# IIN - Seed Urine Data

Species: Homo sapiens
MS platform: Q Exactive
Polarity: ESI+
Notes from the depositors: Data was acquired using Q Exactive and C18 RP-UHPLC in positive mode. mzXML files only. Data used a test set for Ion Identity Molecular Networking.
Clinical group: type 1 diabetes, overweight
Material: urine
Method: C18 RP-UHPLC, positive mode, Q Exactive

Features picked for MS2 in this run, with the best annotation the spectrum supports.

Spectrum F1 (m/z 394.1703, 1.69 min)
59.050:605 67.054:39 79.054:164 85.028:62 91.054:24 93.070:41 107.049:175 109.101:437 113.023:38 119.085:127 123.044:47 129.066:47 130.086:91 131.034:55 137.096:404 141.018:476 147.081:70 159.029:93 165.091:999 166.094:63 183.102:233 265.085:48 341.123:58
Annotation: Likely formula C16H24O10 ([M+NH4]+, ion C16H28NO10+).
Peaks:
  m/z 341.123 C16H21O8+ (2 H2O + NH3 lost)
  m/z 183.102 C10H15O3+
  m/z 165.091 C10H13O2+
  m/z 159.029 C6H7O5+
  m/z 147.081 C10H11O+
  m/z 141.018 C6H5O4+
  m/z 137.096 C9H13O+
  m/z 131.034 C5H7O4+
  m/z 123.044 C7H7O2+
  m/z 119.085 C9H11+
  m/z 109.101 C8H13+
  m/z 107.049 C7H7O+
  m/z 93.070 C7H9+
  m/z 85.028 C4H5O2+
  m/z 79.054 C6H7+
  m/z 59.050 C3H7O+

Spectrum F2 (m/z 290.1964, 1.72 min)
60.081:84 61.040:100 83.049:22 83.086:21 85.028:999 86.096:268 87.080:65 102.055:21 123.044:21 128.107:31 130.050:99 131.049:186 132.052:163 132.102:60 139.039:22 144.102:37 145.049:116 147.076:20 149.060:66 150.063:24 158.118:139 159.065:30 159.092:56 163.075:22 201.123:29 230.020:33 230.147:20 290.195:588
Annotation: Level 3: CAR 7:0;O | C14H27NO5 | [M+H]+. The places of the oxygens and of any double bond are not determined.
Peaks:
  m/z 290.195 C14H28NO5+ precursor
  m/z 158.118 C8H16NO2+
  m/z 149.060 C9H9O2+
  m/z 145.049 C6H9O4+
  m/z 132.102 C6H14NO2+
  m/z 131.049 C9H7O+
  m/z 130.050 C5H8NO3+
  m/z 87.080 C5H11O+
  m/z 86.096 C5H12N+
  m/z 85.028 C4H5O2+
  m/z 60.081 C3H10N+

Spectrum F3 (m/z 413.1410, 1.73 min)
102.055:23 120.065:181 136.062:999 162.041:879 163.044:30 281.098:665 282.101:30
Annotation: [M+H]+ of N6-Threonylcarbamoyladenosine (C15H20N6O8); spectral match. OC(C)C(NC(=O)Nc1ncnc2c1ncn2C1OC(CO)C(O)C1O)C(=O)O A positional isomer or stereoisomer could give the same spectrum. Compound class: Purine nucleosides.
Peaks:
  m/z 281.098 C10H13N6O4+
  m/z 162.041 C6H4N5O+
  m/z 136.062 C5H6N5+ protonated adenine
  m/z 120.065 C4H10NO3+
  m/z 102.055 C4H8NO2+

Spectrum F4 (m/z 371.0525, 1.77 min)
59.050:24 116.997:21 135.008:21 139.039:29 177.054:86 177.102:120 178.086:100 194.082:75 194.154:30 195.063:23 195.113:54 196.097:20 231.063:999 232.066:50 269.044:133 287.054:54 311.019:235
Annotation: No annotation.

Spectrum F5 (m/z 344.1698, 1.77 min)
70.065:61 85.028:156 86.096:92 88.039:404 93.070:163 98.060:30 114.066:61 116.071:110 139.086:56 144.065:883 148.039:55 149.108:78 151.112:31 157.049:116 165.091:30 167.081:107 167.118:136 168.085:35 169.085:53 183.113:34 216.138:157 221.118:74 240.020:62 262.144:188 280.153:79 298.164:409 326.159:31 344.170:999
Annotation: Likely formula C16H25NO7 ([M+H]+, ion C16H26NO7+). Class: Carboxylic acids and derivatives.
Peaks:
  m/z 344.170 C16H26NO7+ precursor
  m/z 298.164 C15H24NO5+ (CH2O2 lost)
  m/z 280.153 C15H22NO4+ (CH2O2 + H2O lost)
  m/z 262.144 C15H20NO3+ (CH6O4 lost)
  m/z 221.118 C13H17O3+
  m/z 216.138 C14H18NO+
  m/z 157.049 C7H9O4+
  m/z 148.039 C8H6NO2+
  m/z 144.065 C6H10NO3+
  m/z 116.071 C5H10NO2+
  m/z 93.070 C7H9+
  m/z 88.039 C3H6NO2+
  m/z 86.096 C5H12N+
  m/z 85.028 C4H5O2+
  m/z 70.065 C4H8N+
